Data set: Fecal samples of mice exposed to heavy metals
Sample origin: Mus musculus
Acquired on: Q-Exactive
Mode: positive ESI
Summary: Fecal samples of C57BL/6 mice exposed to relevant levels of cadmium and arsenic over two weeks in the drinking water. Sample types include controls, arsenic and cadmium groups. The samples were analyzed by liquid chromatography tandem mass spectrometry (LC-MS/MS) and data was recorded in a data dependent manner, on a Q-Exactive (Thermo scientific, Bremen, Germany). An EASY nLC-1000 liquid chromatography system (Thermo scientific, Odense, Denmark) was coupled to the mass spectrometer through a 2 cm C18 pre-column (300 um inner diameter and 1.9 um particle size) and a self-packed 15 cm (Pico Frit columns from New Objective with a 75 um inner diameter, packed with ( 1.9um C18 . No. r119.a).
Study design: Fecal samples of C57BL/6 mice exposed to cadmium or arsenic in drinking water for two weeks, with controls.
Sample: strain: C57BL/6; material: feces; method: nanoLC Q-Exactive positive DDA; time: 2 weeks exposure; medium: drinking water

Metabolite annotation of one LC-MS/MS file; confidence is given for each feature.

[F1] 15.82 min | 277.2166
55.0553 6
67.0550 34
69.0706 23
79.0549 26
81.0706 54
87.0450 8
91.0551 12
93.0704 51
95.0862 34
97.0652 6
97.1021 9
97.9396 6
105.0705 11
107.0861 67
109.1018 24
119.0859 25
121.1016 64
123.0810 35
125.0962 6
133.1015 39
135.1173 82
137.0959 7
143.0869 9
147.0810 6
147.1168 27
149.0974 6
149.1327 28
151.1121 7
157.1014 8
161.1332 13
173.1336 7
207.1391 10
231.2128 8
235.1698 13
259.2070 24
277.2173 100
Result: Ion formula C18H29O2+; adduct and structure open.
Fragment ions: 55.0553 C4H7+; 67.0550 C5H7+; 69.0706 C5H9+; 79.0549 C6H7+; 81.0706 C6H9+; 87.0450 C4H7O2+; 91.0551 C7H7+; 93.0704 C7H9+; 95.0862 C7H11+; 97.0652 C6H9O+; 97.1021 C7H13+; 105.0705 C8H9+; 107.0861 C8H11+; 109.1018 C8H13+; 119.0859 C9H11+; 121.1016 C9H13+; 123.0810 C8H11O+; 125.0962 C8H13O+; 133.1015 C10H13+; 135.1173 C10H15+; 137.0959 C9H13O+; 143.0869 C11H11+; 147.0810 C10H11O+; 147.1168 C11H15+; 149.0974 C10H13O+; 149.1327 C11H17+; 151.1121 C10H15O+; 161.1332 C12H17+; 173.1336 C13H17+; 207.1391 C13H19O2+ (loss of C5H10); 231.2128 C17H27+ (loss of CH2O2); 235.1698 C15H23O2+ (loss of C3H6); 259.2070 C18H27O+ (loss of H2O); 277.2173 C18H29O2+ (precursor)

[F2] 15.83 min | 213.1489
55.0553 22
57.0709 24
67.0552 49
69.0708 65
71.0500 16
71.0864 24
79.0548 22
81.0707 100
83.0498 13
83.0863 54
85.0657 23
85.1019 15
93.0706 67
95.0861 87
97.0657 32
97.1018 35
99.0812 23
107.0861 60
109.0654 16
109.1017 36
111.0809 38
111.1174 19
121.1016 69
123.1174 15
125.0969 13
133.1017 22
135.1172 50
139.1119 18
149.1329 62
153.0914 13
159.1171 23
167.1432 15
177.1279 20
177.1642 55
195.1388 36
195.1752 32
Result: Ion formula C12H21O3+; adduct and structure open.
Fragment ions: 55.0553 C4H7+; 57.0709 C4H9+; 67.0552 C5H7+; 69.0708 C5H9+; 71.0500 C4H7O+; 71.0864 C5H11+; 79.0548 C6H7+; 81.0707 C6H9+; 83.0498 C5H7O+; 83.0863 C6H11+; 85.0657 C5H9O+; 85.1019 C6H13+; 93.0706 C7H9+; 95.0861 C7H11+; 97.0657 C6H9O+; 97.1018 C7H13+; 99.0812 C6H11O+; 107.0861 C8H11+; 109.0654 C7H9O+; 109.1017 C8H13+; 111.0809 C7H11O+; 111.1174 C8H15+; 121.1016 C9H13+ (loss of C3H8O3); 123.1174 C9H15+ (loss of C3H6O3); 125.0969 C8H13O+ (loss of C4H8O2); 133.1017 C10H13+ (loss of C2H8O3); 135.1172 C10H15+ (loss of C2H6O3); 139.1119 C9H15O+ (loss of C3H6O2); 149.1329 C11H17+ (loss of CH2O2 + H2O); 153.0914 C9H13O2+ (loss of C3H8O); 159.1171 C12H15+ (loss of 3 H2O); 167.1432 C11H19O+ (loss of CH2O2); 177.1279 C12H17O+ (loss of 2 H2O); 195.1388 C12H19O2+ (loss of H2O)

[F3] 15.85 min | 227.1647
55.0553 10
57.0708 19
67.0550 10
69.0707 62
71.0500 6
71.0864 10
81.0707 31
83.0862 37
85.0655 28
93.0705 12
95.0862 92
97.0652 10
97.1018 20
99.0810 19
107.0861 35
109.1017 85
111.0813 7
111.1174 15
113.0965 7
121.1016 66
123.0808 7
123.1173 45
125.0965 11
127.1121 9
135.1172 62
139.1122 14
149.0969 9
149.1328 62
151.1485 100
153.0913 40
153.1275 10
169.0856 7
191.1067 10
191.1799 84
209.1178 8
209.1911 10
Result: Ion formula C13H23O3+; adduct and structure open.
Fragment ions: 55.0553 C4H7+; 57.0708 C4H9+; 67.0550 C5H7+; 69.0707 C5H9+; 71.0500 C4H7O+; 71.0864 C5H11+; 81.0707 C6H9+; 83.0862 C6H11+; 85.0655 C5H9O+; 93.0705 C7H9+; 95.0862 C7H11+; 97.0652 C6H9O+; 97.1018 C7H13+; 99.0810 C6H11O+; 107.0861 C8H11+; 109.1017 C8H13+; 111.0813 C7H11O+; 111.1174 C8H15+; 113.0965 C7H13O+; 121.1016 C9H13+; 123.0808 C8H11O+; 123.1173 C9H15+; 125.0965 C8H13O+; 127.1121 C8H15O+; 135.1172 C10H15+ (loss of C3H8O3); 139.1122 C9H15O+ (loss of C4H8O2); 149.0969 C10H13O+ (loss of C3H10O2); 149.1328 C11H17+ (loss of C2H6O3); 151.1485 C11H19+ (loss of C2H4O3); 153.0913 C9H13O2+ (loss of C4H10O); 153.1275 C10H17O+ (loss of C3H6O2)

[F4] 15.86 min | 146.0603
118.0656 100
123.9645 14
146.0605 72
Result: Ion formula C9H8NO+; adduct and structure open.
Fragment ions: 118.0656 C8H8N+ (loss of CO); 146.0605 C9H8NO+ (precursor)

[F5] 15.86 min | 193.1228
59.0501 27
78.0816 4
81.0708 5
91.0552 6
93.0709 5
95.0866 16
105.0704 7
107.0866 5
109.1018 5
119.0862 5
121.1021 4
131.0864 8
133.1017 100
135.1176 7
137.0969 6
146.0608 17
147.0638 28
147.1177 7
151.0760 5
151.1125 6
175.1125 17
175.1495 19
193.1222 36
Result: Ion formula C12H17O2+; adduct and structure open.
Fragment ions: 59.0501 C3H7O+; 81.0708 C6H9+; 91.0552 C7H7+; 93.0709 C7H9+; 95.0866 C7H11+ (loss of C5H6O2); 105.0704 C8H9+ (loss of C4H8O2); 107.0866 C8H11+ (loss of C4H6O2); 109.1018 C8H13+ (loss of C4H4O2); 119.0862 C9H11+ (loss of C3H6O2); 121.1021 C9H13+ (loss of C3H4O2); 131.0864 C10H11+ (loss of C2H6O2); 133.1017 C10H13+ (loss of C2H4O2); 135.1176 C10H15+ (loss of C2H2O2); 137.0969 C9H13O+ (loss of C3H4O); 147.1177 C11H15+ (loss of CH2O2); 151.0760 C9H11O2+ (loss of C3H6); 151.1125 C10H15O+ (loss of C2H2O); 175.1125 C12H15O+ (loss of H2O); 193.1222 C12H17O2+ (precursor)

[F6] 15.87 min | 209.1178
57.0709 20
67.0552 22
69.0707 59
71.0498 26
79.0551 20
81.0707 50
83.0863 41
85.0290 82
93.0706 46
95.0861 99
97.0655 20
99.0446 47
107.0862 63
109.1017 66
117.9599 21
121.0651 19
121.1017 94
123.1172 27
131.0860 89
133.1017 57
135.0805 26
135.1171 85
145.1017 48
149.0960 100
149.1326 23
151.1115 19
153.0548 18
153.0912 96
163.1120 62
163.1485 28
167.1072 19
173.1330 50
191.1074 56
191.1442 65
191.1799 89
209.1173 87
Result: Ion formula C12H17O3+; adduct and structure open.
Fragment ions: 57.0709 C4H9+; 67.0552 C5H7+; 69.0707 C5H9+; 71.0498 C4H7O+; 79.0551 C6H7+; 81.0707 C6H9+; 83.0863 C6H11+; 85.0290 C4H5O2+; 93.0706 C7H9+; 95.0861 C7H11+; 97.0655 C6H9O+; 99.0446 C5H7O2+; 107.0862 C8H11+; 109.1017 C8H13+; 121.0651 C8H9O+ (loss of C4H8O2); 121.1017 C9H13+ (loss of C3H4O3); 123.1172 C9H15+ (loss of C3H2O3); 131.0860 C10H11+ (loss of C2H6O3); 133.1017 C10H13+ (loss of C2H4O3); 135.0805 C9H11O+ (loss of C3H6O2); 135.1171 C10H15+ (loss of C2H2O3); 145.1017 C11H13+ (loss of CH2O2 + H2O); 149.0960 C10H13O+ (loss of C2H4O2); 151.1115 C10H15O+ (loss of C2H2O2); 153.0548 C8H9O3+ (loss of C4H8); 153.0912 C9H13O2+ (loss of C3H4O); 163.1120 C11H15O+ (loss of CH2O2); 167.1072 C10H15O2+ (loss of C2H2O); 191.1074 C12H15O2+ (loss of H2O); 209.1173 C12H17O3+ (precursor)

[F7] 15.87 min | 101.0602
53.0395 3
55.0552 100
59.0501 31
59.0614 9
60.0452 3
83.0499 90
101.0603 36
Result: Ion formula C5H9O2+; adduct and structure open.
Fragment ions: 55.0552 C4H7+ (loss of CH2O2); 59.0501 C3H7O+ (loss of C2H2O); 83.0499 C5H7O+ (loss of H2O); 101.0603 C5H9O2+ (precursor)

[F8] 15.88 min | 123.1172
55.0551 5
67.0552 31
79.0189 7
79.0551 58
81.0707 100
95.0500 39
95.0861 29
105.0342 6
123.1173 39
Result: Ion formula C9H15+; adduct and structure open.
Fragment ions: 55.0551 C4H7+ (loss of C5H8); 67.0552 C5H7+ (loss of C4H8); 79.0551 C6H7+ (loss of C3H8); 81.0707 C6H9+ (loss of C3H6); 95.0861 C7H11+ (loss of C2H4); 123.1173 C9H15+ (precursor)

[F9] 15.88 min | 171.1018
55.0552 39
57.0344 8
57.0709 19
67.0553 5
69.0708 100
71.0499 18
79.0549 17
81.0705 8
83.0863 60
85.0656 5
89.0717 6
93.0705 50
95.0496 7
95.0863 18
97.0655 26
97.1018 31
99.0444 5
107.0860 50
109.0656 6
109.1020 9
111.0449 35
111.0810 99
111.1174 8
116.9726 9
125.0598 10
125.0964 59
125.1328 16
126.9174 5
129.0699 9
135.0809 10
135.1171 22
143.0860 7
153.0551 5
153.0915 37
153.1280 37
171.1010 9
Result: C9H15O3+; most likely C9H14O3 as [M+H]+. No structure assigned.
Possible structures for C9H14O3 [M+H]+ (probability): 4-hydroxybut-2-enyl 2-methylbut-2-enoate, CC=C(C)C(=O)OCC=CCO 0.18; [(Z)-hex-2-enyl] 2-oxopropanoate, CCCC=CCOC(=O)C(C)=O 0.04; none of these 0.78
Fragment ions: 55.0552 C4H7+; 57.0344 C3H5O+; 57.0709 C4H9+; 67.0553 C5H7+; 69.0708 C5H9+; 71.0499 C4H7O+; 79.0549 C6H7+ (loss of C3H8O3); 81.0705 C6H9+ (loss of C3H6O3); 83.0863 C6H11+ (loss of C3H4O3); 85.0656 C5H9O+ (loss of C4H6O2); 93.0705 C7H9+ (loss of C2H6O3); 95.0496 C6H7O+ (loss of C3H8O2); 95.0863 C7H11+ (loss of C2H4O3); 97.0655 C6H9O+ (loss of C3H6O2); 97.1018 C7H13+ (loss of C2H2O3); 99.0444 C5H7O2+ (loss of C4H8O); 107.0860 C8H11+ (loss of CH2O2 + H2O); 109.0656 C7H9O+ (loss of C2H6O2); 109.1020 C8H13+ (loss of CH2O3); 111.0449 C6H7O2+ (loss of C3H8O); 111.0810 C7H11O+ (loss of C2H4O2); 125.0598 C7H9O2+ (loss of C2H6O); 125.0964 C8H13O+ (loss of CH2O2); 135.0809 C9H11O+ (loss of 2 H2O); 153.0915 C9H13O2+ (loss of H2O); 171.1010 C9H15O3+ (precursor)

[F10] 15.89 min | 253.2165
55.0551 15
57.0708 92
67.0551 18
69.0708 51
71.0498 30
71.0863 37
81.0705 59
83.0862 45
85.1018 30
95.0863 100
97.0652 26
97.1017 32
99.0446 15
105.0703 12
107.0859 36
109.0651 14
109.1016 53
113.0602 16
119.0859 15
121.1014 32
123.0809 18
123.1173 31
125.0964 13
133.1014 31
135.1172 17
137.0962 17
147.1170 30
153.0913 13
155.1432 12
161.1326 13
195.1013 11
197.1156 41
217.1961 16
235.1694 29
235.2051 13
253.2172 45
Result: Ion formula C16H29O2+; adduct and structure open.
Fragment ions: 55.0551 C4H7+; 57.0708 C4H9+; 67.0551 C5H7+; 69.0708 C5H9+; 71.0498 C4H7O+; 71.0863 C5H11+; 81.0705 C6H9+; 83.0862 C6H11+; 85.1018 C6H13+; 95.0863 C7H11+; 97.0652 C6H9O+; 97.1017 C7H13+; 99.0446 C5H7O2+; 105.0703 C8H9+; 107.0859 C8H11+; 109.0651 C7H9O+; 109.1016 C8H13+; 113.0602 C6H9O2+; 119.0859 C9H11+; 121.1014 C9H13+; 123.0809 C8H11O+; 123.1173 C9H15+; 125.0964 C8H13O+; 133.1014 C10H13+; 135.1172 C10H15+; 137.0962 C9H13O+; 153.0913 C9H13O2+; 155.1432 C10H19O+ (loss of C6H10O); 217.1961 C16H25+ (loss of 2 H2O); 253.2172 C16H29O2+ (precursor)

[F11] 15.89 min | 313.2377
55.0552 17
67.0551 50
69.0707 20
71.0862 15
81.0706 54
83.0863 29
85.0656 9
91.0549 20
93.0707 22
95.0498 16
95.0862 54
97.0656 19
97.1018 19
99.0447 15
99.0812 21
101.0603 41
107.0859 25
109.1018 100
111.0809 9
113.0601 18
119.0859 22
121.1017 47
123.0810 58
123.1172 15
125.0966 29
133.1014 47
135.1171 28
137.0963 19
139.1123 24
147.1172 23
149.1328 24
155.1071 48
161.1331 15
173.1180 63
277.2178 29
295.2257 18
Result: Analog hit: FA 18:2;O | [M+H]+ | delta +15.9949 | +O. So [M+H]+ of C18H32O4. Suggests an extra oxygen (hydroxylated or oxidized form). Treat the relationship as a lead only.
Fragment ions: 55.0552 C4H7+; 67.0551 C5H7+; 69.0707 C5H9+; 71.0862 C5H11+; 81.0706 C6H9+; 83.0863 C6H11+; 85.0656 C5H9O+; 91.0549 C7H7+; 93.0707 C7H9+; 95.0498 C6H7O+; 95.0862 C7H11+; 97.0656 C6H9O+; 97.1018 C7H13+; 99.0447 C5H7O2+; 99.0812 C6H11O+; 101.0603 C5H9O2+; 107.0859 C8H11+; 109.1018 C8H13+; 111.0809 C7H11O+; 113.0601 C6H9O2+; 119.0859 C9H11+; 121.1017 C9H13+; 123.0810 C8H11O+; 123.1172 C9H15+; 125.0966 C8H13O+; 133.1014 C10H13+; 135.1171 C10H15+; 137.0963 C9H13O+; 139.1123 C9H15O+; 147.1172 C11H15+; 149.1328 C11H17+; 155.1071 C9H15O2+; 161.1331 C12H17+; 277.2178 C18H29O2+ (loss of 2 H2O)

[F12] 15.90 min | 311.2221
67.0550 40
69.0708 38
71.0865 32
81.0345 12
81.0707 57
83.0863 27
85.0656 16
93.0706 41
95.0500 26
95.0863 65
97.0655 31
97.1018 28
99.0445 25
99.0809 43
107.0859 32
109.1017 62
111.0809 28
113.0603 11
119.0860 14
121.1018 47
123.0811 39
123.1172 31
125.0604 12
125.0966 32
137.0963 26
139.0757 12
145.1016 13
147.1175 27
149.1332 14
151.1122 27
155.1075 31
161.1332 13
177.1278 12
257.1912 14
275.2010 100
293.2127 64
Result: Ion formula C18H31O4+; adduct and structure open.
Fragment ions: 67.0550 C5H7+; 69.0708 C5H9+; 71.0865 C5H11+; 81.0345 C5H5O+; 81.0707 C6H9+; 83.0863 C6H11+; 85.0656 C5H9O+; 93.0706 C7H9+; 95.0500 C6H7O+; 95.0863 C7H11+; 97.0655 C6H9O+; 97.1018 C7H13+; 99.0445 C5H7O2+; 99.0809 C6H11O+; 107.0859 C8H11+; 109.1017 C8H13+; 111.0809 C7H11O+; 113.0603 C6H9O2+; 119.0860 C9H11+; 121.1018 C9H13+; 123.0811 C8H11O+; 123.1172 C9H15+; 125.0604 C7H9O2+; 125.0966 C8H13O+; 137.0963 C9H13O+; 139.0757 C8H11O2+; 145.1016 C11H13+; 147.1175 C11H15+; 149.1332 C11H17+; 151.1122 C10H15O+; 155.1075 C9H15O2+; 161.1332 C12H17+; 177.1278 C12H17O+; 257.1912 C18H25O+ (loss of 3 H2O); 275.2010 C18H27O2+ (loss of 2 H2O); 293.2127 C18H29O3+ (loss of H2O)

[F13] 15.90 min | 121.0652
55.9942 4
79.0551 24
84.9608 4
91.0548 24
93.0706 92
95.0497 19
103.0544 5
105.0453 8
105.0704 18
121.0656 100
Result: Ion formula C8H9O+; adduct and structure open.
Fragment ions: 79.0551 C6H7+ (loss of C2H2O); 91.0548 C7H7+ (loss of CH2O); 93.0706 C7H9+ (loss of CO); 95.0497 C6H7O+ (loss of C2H2); 103.0544 C8H7+ (loss of H2O); 121.0656 C8H9O+ (precursor)

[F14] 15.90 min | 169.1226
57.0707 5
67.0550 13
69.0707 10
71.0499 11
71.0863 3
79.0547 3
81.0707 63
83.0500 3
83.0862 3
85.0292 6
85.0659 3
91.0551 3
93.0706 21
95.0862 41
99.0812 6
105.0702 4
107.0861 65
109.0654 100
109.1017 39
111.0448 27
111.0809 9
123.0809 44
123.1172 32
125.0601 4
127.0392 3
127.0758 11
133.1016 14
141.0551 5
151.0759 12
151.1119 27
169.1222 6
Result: Ion formula C10H17O2+; adduct and structure open.
Fragment ions: 57.0707 C4H9+; 67.0550 C5H7+; 69.0707 C5H9+; 71.0499 C4H7O+ (loss of C6H10O); 81.0707 C6H9+ (loss of C4H8O2); 85.0292 C4H5O2+ (loss of C6H12); 93.0706 C7H9+ (loss of C3H8O2); 95.0862 C7H11+ (loss of C3H6O2); 99.0812 C6H11O+ (loss of C4H6O); 107.0861 C8H11+ (loss of C2H6O2); 109.0654 C7H9O+ (loss of C3H8O); 109.1017 C8H13+ (loss of C2H4O2); 111.0448 C6H7O2+ (loss of C4H10); 111.0809 C7H11O+ (loss of C3H6O); 123.0809 C8H11O+ (loss of C2H6O); 123.1172 C9H15+ (loss of CH2O2); 125.0601 C7H9O2+ (loss of C3H8); 127.0758 C7H11O2+ (loss of C3H6); 133.1016 C10H13+ (loss of 2 H2O); 151.1119 C10H15O+ (loss of H2O); 169.1222 C10H17O2+ (precursor)

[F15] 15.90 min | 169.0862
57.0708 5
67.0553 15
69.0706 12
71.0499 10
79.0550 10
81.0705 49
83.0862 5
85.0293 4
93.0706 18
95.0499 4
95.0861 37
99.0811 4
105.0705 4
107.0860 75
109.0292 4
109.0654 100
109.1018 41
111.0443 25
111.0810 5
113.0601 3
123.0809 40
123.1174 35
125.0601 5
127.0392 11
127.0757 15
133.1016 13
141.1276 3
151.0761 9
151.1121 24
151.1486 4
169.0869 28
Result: C9H13O3+; most likely C9H12O3 as [M+H]+. No structure assigned.
Fragment ions: 57.0708 C4H9+; 67.0553 C5H7+; 69.0706 C5H9+; 71.0499 C4H7O+ (loss of C5H6O2); 79.0550 C6H7+ (loss of C3H6O3); 81.0705 C6H9+ (loss of C3H4O3); 83.0862 C6H11+ (loss of C3H2O3); 85.0293 C4H5O2+ (loss of C5H8O); 93.0706 C7H9+ (loss of C2H4O3); 95.0861 C7H11+ (loss of C2H2O3); 105.0705 C8H9+ (loss of CH2O2 + H2O); 107.0860 C8H11+ (loss of CH2O3); 109.0654 C7H9O+ (loss of C2H4O2); 111.0443 C6H7O2+ (loss of C3H6O); 111.0810 C7H11O+ (loss of C2H2O2); 123.0809 C8H11O+ (loss of CH2O2); 125.0601 C7H9O2+ (loss of C2H4O); 127.0392 C6H7O3+ (loss of C3H6); 127.0757 C7H11O2+ (loss of C2H2O); 151.0761 C9H11O2+ (loss of H2O); 169.0869 C9H13O3+ (precursor)

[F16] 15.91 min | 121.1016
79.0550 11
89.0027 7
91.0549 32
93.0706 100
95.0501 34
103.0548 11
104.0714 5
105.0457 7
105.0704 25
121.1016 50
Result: Ion formula C9H13+; adduct and structure open.
Possible structures for C9H14O [M+H-H2O]+ (probability): 2-methylocta-3,5,7-trien-2-ol, C=CC=CC=CC(C)(C)O 0.06; nona-3,5,7-trien-2-ol, CC=CC=CC=CC(C)O 0.06; 2,6-dimethylhept-5-en-3-yn-2-ol, CC(C)=CC#CC(C)(C)O 0.04; none of these 0.84
Fragment ions: 79.0550 C6H7+ (loss of C3H6); 91.0549 C7H7+ (loss of C2H6); 93.0706 C7H9+ (loss of C2H4); 105.0704 C8H9+ (loss of CH4); 121.1016 C9H13+ (precursor)

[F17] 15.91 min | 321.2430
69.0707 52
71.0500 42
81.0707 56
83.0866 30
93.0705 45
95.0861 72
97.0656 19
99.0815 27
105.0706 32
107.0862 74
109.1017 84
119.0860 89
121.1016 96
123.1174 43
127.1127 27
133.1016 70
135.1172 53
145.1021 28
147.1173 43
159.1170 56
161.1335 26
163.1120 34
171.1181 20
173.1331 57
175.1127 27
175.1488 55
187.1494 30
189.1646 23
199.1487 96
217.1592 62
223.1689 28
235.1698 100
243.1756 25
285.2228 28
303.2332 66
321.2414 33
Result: Ion formula C20H33O3+; adduct and structure open.
Fragment ions: 69.0707 C5H9+; 71.0500 C4H7O+; 81.0707 C6H9+; 83.0866 C6H11+; 93.0705 C7H9+; 95.0861 C7H11+; 97.0656 C6H9O+; 99.0815 C6H11O+; 105.0706 C8H9+; 107.0862 C8H11+; 109.1017 C8H13+; 119.0860 C9H11+; 121.1016 C9H13+; 123.1174 C9H15+; 127.1127 C8H15O+; 133.1016 C10H13+; 135.1172 C10H15+; 145.1021 C11H13+; 147.1173 C11H15+; 159.1170 C12H15+; 161.1335 C12H17+; 163.1120 C11H15O+; 171.1181 C13H15+; 173.1331 C13H17+; 175.1127 C12H15O+; 175.1488 C13H19+; 187.1494 C14H19+; 189.1646 C14H21+; 217.1592 C15H21O+; 235.1698 C15H23O2+ (loss of C5H10O); 243.1756 C17H23O+ (loss of C3H10O2); 285.2228 C20H29O+ (loss of 2 H2O); 303.2332 C20H31O2+ (loss of H2O); 321.2414 C20H33O3+ (precursor)

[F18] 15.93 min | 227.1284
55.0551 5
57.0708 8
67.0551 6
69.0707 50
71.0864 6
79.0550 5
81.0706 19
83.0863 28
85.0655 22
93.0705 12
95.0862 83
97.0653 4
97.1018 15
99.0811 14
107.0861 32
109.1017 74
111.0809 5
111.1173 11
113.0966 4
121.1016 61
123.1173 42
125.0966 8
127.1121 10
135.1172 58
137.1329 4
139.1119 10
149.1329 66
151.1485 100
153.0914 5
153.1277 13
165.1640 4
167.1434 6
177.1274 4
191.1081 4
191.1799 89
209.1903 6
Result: C12H19O4+; most likely C12H18O4 as [M+H]+. No structure assigned.
Fragment ions: 55.0551 C4H7+; 57.0708 C4H9+; 67.0551 C5H7+; 69.0707 C5H9+; 71.0864 C5H11+; 79.0550 C6H7+; 81.0706 C6H9+; 83.0863 C6H11+; 85.0655 C5H9O+; 93.0705 C7H9+; 95.0862 C7H11+; 97.1018 C7H13+; 99.0811 C6H11O+; 107.0861 C8H11+; 109.1017 C8H13+; 111.0809 C7H11O+; 111.1173 C8H15+; 113.0966 C7H13O+; 121.1016 C9H13+; 123.1173 C9H15+; 125.0966 C8H13O+; 127.1121 C8H15O+; 135.1172 C10H15+ (loss of C2H4O4); 139.1119 C9H15O+ (loss of C3H4O3); 149.1329 C11H17+ (loss of CH2O4); 153.0914 C9H13O2+ (loss of C3H6O2); 153.1277 C10H17O+ (loss of C2H2O3); 191.1081 C12H15O2+ (loss of 2 H2O)
